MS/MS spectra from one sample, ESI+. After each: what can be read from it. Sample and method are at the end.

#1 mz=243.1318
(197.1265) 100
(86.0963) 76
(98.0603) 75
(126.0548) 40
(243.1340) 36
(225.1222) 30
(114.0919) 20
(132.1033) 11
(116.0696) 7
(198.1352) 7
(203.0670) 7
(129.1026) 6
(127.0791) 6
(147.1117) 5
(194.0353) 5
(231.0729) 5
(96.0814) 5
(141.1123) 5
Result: Ion formula C11H19N2O4+; adduct and structure open. Likely class: Carboxylic acids and derivatives. Estimated probability 1.00. Retention 121 s.
Fragment ions: 86.0963 C5H12N+ (loss of C6H7NO4); 96.0814 C6H10N+ (loss of C5H9NO4); 98.0603 C5H8NO+ (loss of C6H11NO3); 114.0919 C6H12NO+ (loss of C5H7NO3); 116.0696 C5H10NO2+ (loss of C6H9NO2); 126.0548 C6H8NO2+ (loss of C5H11NO2); 129.1026 C6H13N2O+ (loss of C5H6O3); 147.1117 C6H15N2O2+ (loss of C5H4O2); 197.1265 C10H17N2O2+ (loss of CH2O2); 225.1222 C11H17N2O3+ (loss of H2O); 243.1340 C11H19N2O4+ precursor

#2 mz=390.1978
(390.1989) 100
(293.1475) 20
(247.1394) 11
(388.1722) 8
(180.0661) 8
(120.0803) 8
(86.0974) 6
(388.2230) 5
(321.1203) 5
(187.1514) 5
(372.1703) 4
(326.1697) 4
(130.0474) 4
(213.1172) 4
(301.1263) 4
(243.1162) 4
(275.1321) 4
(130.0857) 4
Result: Ion C18H29N3NaO5+, likely [M+Na]+ of C18H29N3O5; structure open. Likely class: Polypeptides. Another ion of the same compound would help confirm this. Estimated probability 0.93. Retention 170 s.
Fragment ions: 86.0974 C5H12N+; 120.0803 C8H10N+; 130.0474 C3H9NNaO3+; 130.0857 C6H12NO2+; 180.0661 C9H10NO3+; 247.1394 C12H20N2NaO2+ (loss of C6H9NO3); 390.1989 C18H29N3NaO5+ precursor

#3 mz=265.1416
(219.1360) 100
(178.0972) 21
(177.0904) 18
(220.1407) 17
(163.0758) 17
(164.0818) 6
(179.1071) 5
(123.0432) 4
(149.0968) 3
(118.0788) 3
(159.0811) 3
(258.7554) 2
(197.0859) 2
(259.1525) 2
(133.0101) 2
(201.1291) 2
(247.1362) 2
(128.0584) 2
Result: Ion formula C15H21O4+; adduct and structure open. Estimated probability 1.00. Retention 188 s.
Fragment ions: 123.0432 C7H7O2+ (loss of C8H14O2); 163.0758 C10H11O2+ (loss of C5H10O2); 177.0904 C11H13O2+ (loss of C4H8O2); 179.1071 C11H15O2+ (loss of C4H6O2); 219.1360 C14H19O2+ (loss of CH2O2)

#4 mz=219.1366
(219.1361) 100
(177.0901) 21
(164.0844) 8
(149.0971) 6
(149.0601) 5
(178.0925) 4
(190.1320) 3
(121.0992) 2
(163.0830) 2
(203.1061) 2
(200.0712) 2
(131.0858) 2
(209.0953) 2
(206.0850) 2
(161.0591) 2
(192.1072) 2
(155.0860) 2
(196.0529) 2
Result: Ion formula C14H19O2+; adduct and structure open. Estimated probability 0.93. Retention 190 s.
Fragment ions: 121.0992 C9H13+ (loss of C5H6O2); 131.0858 C10H11+ (loss of C4H8O2); 149.0601 C9H9O2+ (loss of C5H10); 155.0860 C12H11+ (loss of C2H8O2); 161.0591 C10H9O2+ (loss of C4H10); 177.0901 C11H13O2+ (loss of C3H6); 203.1061 C13H15O2+ (loss of CH4); 219.1361 C14H19O2+ precursor

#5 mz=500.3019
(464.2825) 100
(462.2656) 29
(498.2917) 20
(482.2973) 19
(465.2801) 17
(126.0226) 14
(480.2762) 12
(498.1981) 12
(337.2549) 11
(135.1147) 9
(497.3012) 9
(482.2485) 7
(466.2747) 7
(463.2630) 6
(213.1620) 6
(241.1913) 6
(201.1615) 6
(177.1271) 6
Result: Ion formula C26H46NO6S+; adduct and structure open. Likely class: Steroids and steroid derivatives. Estimated probability 1.00. Retention 265 s.
Fragment ions: 126.0226 C2H8NO3S+; 135.1147 C10H15+; 177.1271 C12H17O+; 201.1615 C15H21+; 213.1620 C16H21+; 241.1913 C18H25+; 464.2825 C26H42NO4S+ (loss of 2 H2O)
Chance of each structure for C26H45NO6S [M+H]+: 26% Taurodeoxycholic acid, CC(CCC(=O)NCCS(=O)(=O)O)C1CCC2C3CCC4CC(O)CCC4(C)C3CC(O)C12C; 5% Taurochenodeoxycholic acid, CC(CCC(=O)NCCS(=O)(=O)O)C1CCC2C3C(O)CC4CC(O)CCC4(C)C3CCC12C; 4% CC(CCC(=O)NCCS(=O)(=O)O)C1CCC2C1C(C)CC1C2C(O)CC2CC(O)CCC21C; 65% not listed

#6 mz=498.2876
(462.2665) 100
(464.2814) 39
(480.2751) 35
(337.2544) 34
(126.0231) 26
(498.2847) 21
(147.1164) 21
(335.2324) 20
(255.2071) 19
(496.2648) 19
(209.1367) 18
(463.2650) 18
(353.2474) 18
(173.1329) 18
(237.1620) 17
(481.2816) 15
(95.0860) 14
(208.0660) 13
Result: Ion formula C26H44NO6S+; adduct and structure open. Likely class: Steroids and steroid derivatives. Estimated probability 0.92. Retention 267 s.
Fragment ions: 95.0860 C7H11+; 147.1164 C11H15+; 173.1329 C13H17+; 209.1367 C9H21O5+; 237.1620 C18H21+; 255.2071 C19H27+; 335.2324 C24H31O+ (loss of C2H13NO5S); 462.2665 C26H40NO4S+ (loss of 2 H2O); 480.2751 C26H42NO5S+ (loss of H2O); 498.2847 C26H44NO6S+ precursor

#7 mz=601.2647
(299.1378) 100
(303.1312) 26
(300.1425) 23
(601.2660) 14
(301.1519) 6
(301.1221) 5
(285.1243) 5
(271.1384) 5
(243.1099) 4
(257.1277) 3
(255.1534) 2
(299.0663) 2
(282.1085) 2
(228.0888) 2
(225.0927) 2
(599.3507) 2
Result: Ion formula C33H37N4O7+; adduct and structure open. Likely class: Tetrapyrroles and derivatives. Estimated probability 0.95. Retention 325 s.
Fragment ions: 243.1099 C14H15N2O2+; 271.1384 C11H19N4O4+; 299.1378 C17H19N2O3+; 301.1221 C21H17O2+; 301.1519 C17H21N2O3+; 303.1312 C16H19N2O4+; 601.2660 C33H37N4O7+ precursor

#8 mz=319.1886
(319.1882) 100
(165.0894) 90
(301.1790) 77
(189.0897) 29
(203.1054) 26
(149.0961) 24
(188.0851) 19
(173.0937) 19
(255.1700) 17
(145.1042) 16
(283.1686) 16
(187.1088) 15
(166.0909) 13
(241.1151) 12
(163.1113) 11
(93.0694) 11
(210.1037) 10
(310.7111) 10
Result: Ion C19H27O4+, likely [M+H]+ of C19H26O4; structure open. Estimated probability 0.74. Retention 328 s.
Fragment ions: 93.0694 C7H9+; 149.0961 C10H13O+ (loss of C9H14O3); 163.1113 C11H15O+ (loss of C8H12O3); 165.0894 C10H13O2+ (loss of C9H14O2); 173.0937 C12H13O+ (loss of C7H14O3); 187.1088 C13H15O+ (loss of C6H12O3); 189.0897 C12H13O2+ (loss of C7H14O2); 203.1054 C13H15O2+ (loss of C6H12O2); 283.1686 C19H23O2+ (loss of 2 H2O); 301.1790 C19H25O3+ (loss of H2O); 319.1882 C19H27O4+ precursor

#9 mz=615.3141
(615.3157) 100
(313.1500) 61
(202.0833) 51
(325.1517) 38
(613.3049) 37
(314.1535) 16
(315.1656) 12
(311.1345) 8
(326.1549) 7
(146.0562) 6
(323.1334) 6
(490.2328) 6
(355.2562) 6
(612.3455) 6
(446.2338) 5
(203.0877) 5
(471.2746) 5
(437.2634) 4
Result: Ion C33H44N4NaO6+, likely [M+Na]+ of C33H44N4O6; structure open. Likely class: Tetrapyrroles and derivatives. Estimated probability 0.90. Retention 342 s.
Chance of each structure for C33H44N4O6 [M+Na]+: 27% CCC1=C(C)C(Cc2[nH]c(Cc3[nH]c(CC4NC(=O)C(CC)=C4C)c(C)c3CCC(=O)O)c(CCC(=O)O)c2C)NC1=O; 26% Urobilinogen, CCC1=C(C)C(Cc2[nH]c(Cc3[nH]c(CC4NC(=O)C(C)=C4CC)c(C)c3CCC(=O)O)c(CCC(=O)O)c2C)NC1=O; 47% not listed

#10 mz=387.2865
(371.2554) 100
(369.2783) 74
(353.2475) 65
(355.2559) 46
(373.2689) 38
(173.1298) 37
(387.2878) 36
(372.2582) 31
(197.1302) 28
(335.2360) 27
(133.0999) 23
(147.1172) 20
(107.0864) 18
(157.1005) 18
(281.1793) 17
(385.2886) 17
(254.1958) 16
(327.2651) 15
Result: Best ion formula, uncertain: C25H39O3+. Estimated probability 0.83. Retention 362 s.
Fragment ions: 107.0864 C8H11+; 133.0999 C10H13+; 147.1172 C11H15+; 157.1005 C12H13+; 173.1298 C13H17+; 197.1302 C15H17+ (loss of C10H22O3); 327.2651 C23H35O+ (loss of C2H4O2); 335.2360 C24H31O+ (loss of CH8O2); 353.2475 C24H33O2+ (loss of CH6O); 369.2783 C25H37O2+ (loss of H2O); 371.2554 C24H35O3+ (loss of CH4); 373.2689 C24H37O3+ (loss of CH2); 387.2878 C25H39O3+ precursor

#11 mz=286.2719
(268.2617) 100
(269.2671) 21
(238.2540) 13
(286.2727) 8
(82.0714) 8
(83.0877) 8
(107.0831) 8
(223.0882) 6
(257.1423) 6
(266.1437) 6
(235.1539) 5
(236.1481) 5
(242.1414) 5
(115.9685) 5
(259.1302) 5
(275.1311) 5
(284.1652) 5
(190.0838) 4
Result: Ion C17H36NO2+, likely [M+H]+ of C17H35NO2; structure open. Estimated probability 0.92. Retention 388 s.
Fragment ions: 268.2617 C17H34NO+ (loss of H2O); 286.2727 C17H36NO2+ precursor

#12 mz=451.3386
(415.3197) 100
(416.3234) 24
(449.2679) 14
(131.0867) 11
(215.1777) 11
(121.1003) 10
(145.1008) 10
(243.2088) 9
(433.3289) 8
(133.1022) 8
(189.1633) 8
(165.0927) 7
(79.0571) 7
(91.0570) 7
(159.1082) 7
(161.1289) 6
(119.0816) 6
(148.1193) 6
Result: Ion formula C27H47O5+; adduct and structure open. Likely class: Steroids and steroid derivatives. Estimated probability 0.96. Retention 396 s.
Fragment ions: 121.1003 C9H13+; 145.1008 C11H13+; 189.1633 C14H21+; 215.1777 C16H23+; 243.2088 C18H27+; 415.3197 C27H43O3+ (loss of 2 H2O); 433.3289 C27H45O4+ (loss of H2O)

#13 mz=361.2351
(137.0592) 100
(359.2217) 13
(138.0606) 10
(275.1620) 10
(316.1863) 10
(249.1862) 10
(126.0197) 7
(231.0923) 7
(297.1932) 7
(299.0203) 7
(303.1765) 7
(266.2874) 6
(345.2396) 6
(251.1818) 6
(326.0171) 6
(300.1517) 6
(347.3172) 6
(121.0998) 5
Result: Ion formula C22H33O4+; adduct and structure open. Estimated probability 0.93. Retention 424 s.
Fragment ions: 121.0998 C9H13+; 137.0592 C8H9O2+; 275.1620 C17H23O3+ (loss of C5H10O)

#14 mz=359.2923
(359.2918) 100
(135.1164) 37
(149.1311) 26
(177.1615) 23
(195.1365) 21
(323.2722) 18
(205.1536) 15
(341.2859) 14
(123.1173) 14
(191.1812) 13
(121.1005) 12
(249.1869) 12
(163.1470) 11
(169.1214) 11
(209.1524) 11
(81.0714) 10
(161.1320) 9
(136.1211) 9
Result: Ion formula C24H39O2+; adduct and structure open. Estimated probability 0.97. Retention 481 s.
Fragment ions: 121.1005 C9H13+; 123.1173 C9H15+; 135.1164 C10H15+; 149.1311 C11H17+; 161.1320 C12H17+ (loss of C12H22O2); 163.1470 C12H19+ (loss of C12H20O2); 169.1214 C10H17O2+ (loss of C14H22); 177.1615 C13H21+ (loss of C11H18O2); 195.1365 C12H19O2+ (loss of C12H20); 209.1524 C13H21O2+ (loss of C11H18); 323.2722 C24H35+ (loss of 2 H2O); 359.2918 C24H39O2+ precursor

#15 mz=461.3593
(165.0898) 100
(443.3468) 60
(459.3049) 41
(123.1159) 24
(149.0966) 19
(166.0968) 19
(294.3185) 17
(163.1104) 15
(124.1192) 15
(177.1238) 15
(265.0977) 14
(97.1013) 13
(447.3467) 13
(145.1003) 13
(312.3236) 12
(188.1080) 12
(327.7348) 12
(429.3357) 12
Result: Ion formula C29H49O4+; adduct and structure open. Estimated probability 0.91. Retention 519 s.
Fragment ions: 97.1013 C7H13+; 123.1159 C9H15+; 145.1003 C11H13+; 149.0966 C10H13O+; 163.1104 C11H15O+; 165.0898 C10H13O2+; 429.3357 C28H45O3+ (loss of CH4O); 443.3468 C29H47O3+ (loss of H2O); 447.3467 C28H47O4+ (loss of CH2)
Chance of each structure for C29H48O4 [M+H]+: 38% 13'-carboxy-alpha-tocopherol, Cc1c(C)c2c(c(C)c1O)CCC(C)(CCCC(C)CCCC(C)CCCC(C)C(=O)O)O2; 62% not listed

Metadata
Sample origin: Mus musculus
MS platform: maXis
Time: 5 months
Health: FVB, NASH driven HCC, no IgA
Treatment: high-fat diet
Method: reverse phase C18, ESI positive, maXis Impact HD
Extract: ethanol-water (9:1)
Strain: FVB
Genotype: Iga knockout
Material: feces
Antibiotics: none
Project: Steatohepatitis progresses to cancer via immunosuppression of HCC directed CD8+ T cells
